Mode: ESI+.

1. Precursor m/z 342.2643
(60.0812 118) C3H10N+
(81.0701 51) C6H9+
(83.0857 30)
(85.0285 999) C4H5O2+
(86.0318 39)
(95.0855 45) C7H11+
(97.0648 31)
(105.0336 52) C7H5O+
(107.0856 39)
(121.1011 38)
(144.1018 30)
(163.0753 83) C10H11O2+
(163.1482 45) C12H19+
(181.1588 38)
(283.1898 72) C16H27O4+ (C3H9N lost)
(342.2642 413) C19H36NO4+ (precursor)
Annotation: Fragments are those of a acylcarnitine. Mass fits CAR 12:1, C19H35NO4, as [M+H]+. RT 199 s.

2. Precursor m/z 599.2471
(210.0918 49) C14H12NO+
(227.1180 382) C14H15N2O+
(228.1215 54)
(251.1174 56) C16H15N2O+
(252.1017 299) C16H14NO2+
(253.0992 89)
(254.0809 353) C15H12NO3+
(255.0844 49)
(267.1124 55) C16H15N2O2+
(269.1281 657) C16H17N2O2+
(270.1116 156) C16H16NO3+
(270.1337 64)
(271.1076 294) C15H15N2O3+
(272.1113 53)
(285.1227 77) C16H17N2O3+
(287.1385 999) C16H19N2O3+
(288.1418 163)
(313.1176 94) C17H17N2O4+
Annotation: Composition C33H35N4O7+; not identified further. Class: Tetrapyrroles and derivatives. RT 193 s.

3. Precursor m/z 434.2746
(67.0546 358) C5H7+
(81.0701 272) C6H9+
(83.0857 348) C6H11+
(95.0855 276) C7H11+
(97.1013 278) C7H13+
(107.0856 228) C8H11+
(109.1012 536) C8H13+
(111.0804 240) C7H11O+
(123.1168 252) C9H15+
(125.0961 461) C8H13O+
(189.1121 407) C9H17O4+
(213.1122 642) C11H17O4+
(227.1278 821) C12H19O4+
(229.1434 497) C12H21O4+
(231.1222 243) C11H19O5+
(245.1381 666) C12H21O5+
(399.2381 999) C21H35O7+ (H2O + NH3 lost)
(400.2418 253)
Annotation: C21H40NO8+; most likely C21H36O8 as [M+NH4]+. No structure assigned. RT 194 s.

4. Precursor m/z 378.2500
(55.0548 579) C4H7+
(67.0546 778) C5H7+
(69.0702 495) C5H9+
(79.0544 655) C6H7+
(81.0337 446) C5H5O+
(81.0701 948) C6H9+
(83.0857 486) C6H11+
(93.0699 899) C7H9+
(95.0856 999) C7H11+
(99.0804 403) C6H11O+
(107.0855 739) C8H11+
(109.1013 543) C8H13+
(121.1012 810) C9H13+
(123.0805 508) C8H11O+
(125.0961 923) C8H13O+
(149.0597 451) C9H9O2+
(155.1066 415) C9H15O2+
(209.1173 506)
Annotation: Composition C18H36NO7+; not identified further. This ion alone may not settle the call. RT 198 s.

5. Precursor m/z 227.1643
(67.0546 336) C5H7+
(71.0495 999) C4H7O+
(81.0701 487) C6H9+
(83.0857 260) C6H11+
(93.0700 393) C7H9+
(95.0492 982) C6H7O+
(95.0855 458) C7H11+
(99.0440 221)
(107.0857 275) C8H11+
(109.1013 509) C8H13+
(121.1013 224) C9H13+
(123.0805 285) C8H11O+
(125.0962 250) C8H13O+
(135.1169 245) C10H15+ (C3H8O3 lost)
(151.1118 779) C10H15O+ (C3H8O2 lost)
(163.1118 219) C11H15O+ (C2H8O2 lost)
(209.1174 241)
(209.1538 441) C13H21O2+ (H2O lost)
Annotation: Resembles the [M+H]+ spectrum of FA 18:3;O (m/z 295.2268); the precursor differs by -C5H8. That gives C13H22O3 ([M+H]+). Treat the relationship as a lead only. RT 197 s.

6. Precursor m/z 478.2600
(59.0496 224) C3H7O+
(81.0701 200) C6H9+
(95.0856 237) C7H11+
(97.0649 198) C6H9O+
(107.0855 217) C8H11+
(125.0962 192) C8H13O+
(126.0220 999) C2H8NO3S+
(133.1012 187) C10H13+
(159.1169 197) C12H15+
(175.1116 224) C12H15O+
(208.0638 187) C7H14NO4S+
(217.1593 255) C15H21O+
(235.0943 203)
(249.1095 461)
(305.1357 185)
(335.2368 477) C24H31O+
(353.2476 613) C24H33O2+
(478.2610 440) C26H40NO5S+ (precursor)
Annotation: C26H40NO5S+; most likely C26H39NO5S as [M+H]+. No structure assigned. Class: Steroids and steroid derivatives. RT 191 s.
Chance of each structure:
16% CC(CCC(=O)NCCS(=O)(=O)O)C1CCC2C3C=CC4=CC(=O)CCC4(C)C3CCC12C as [M+H]+ (in silico)
5% CC(CCC(=O)NCCS(=O)(=O)O)C1CCC2C3C(O)CC4=CC(=O)CCC4(C)C3CCC12C as [M+H-H2O]+
79% other

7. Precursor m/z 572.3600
(59.0496 55) C3H7O+
(69.0702 36)
(81.0701 37)
(87.0442 91) C4H7O2+
(89.0598 181) C4H9O2+
(93.0700 34)
(95.0857 38)
(99.0440 73) C5H7O2+
(103.0390 512) C4H7O3+
(107.0855 49) C8H11+
(125.0962 49) C8H13O+
(131.0704 40)
(133.0860 129) C6H13O3+
(135.1168 48) C10H15+
(143.1068 33)
(147.0653 51) C6H11O4+
(197.1536 999) C12H21O2+
(198.1570 118)
Annotation: C26H54NO12+; most likely C26H50O12 as [M+NH4]+. No structure assigned. RT 195 s.

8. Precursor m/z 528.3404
(59.0496 67) C3H7O+
(81.0701 55) C6H9+
(87.0442 75) C4H7O2+
(89.0598 155) C4H9O2+
(93.0700 58) C7H9+
(95.0856 58) C7H11+
(99.0440 101) C5H7O2+
(103.0390 432) C4H7O3+
(107.0856 67) C8H11+
(109.1012 47) C8H13+
(125.0961 58) C8H13O+
(133.0859 121) C6H13O3+
(133.1009 51) C10H13+
(135.1169 70) C10H15+
(147.0652 51) C6H11O4+
(197.1536 999) C12H21O2+
(198.1569 118)
(395.2950 49)
Annotation: C24H50NO11+; most likely C24H46O11 as [M+NH4]+. No structure assigned. RT 195 s.

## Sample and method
Organism: Homo sapiens
Instrument: Q Exactive
Study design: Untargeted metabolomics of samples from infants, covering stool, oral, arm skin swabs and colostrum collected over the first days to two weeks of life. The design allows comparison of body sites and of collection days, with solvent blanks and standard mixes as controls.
Extract: ethanol-water (9:1)
Time: day 5
Method: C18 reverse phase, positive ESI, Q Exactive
Material: feces
Accession: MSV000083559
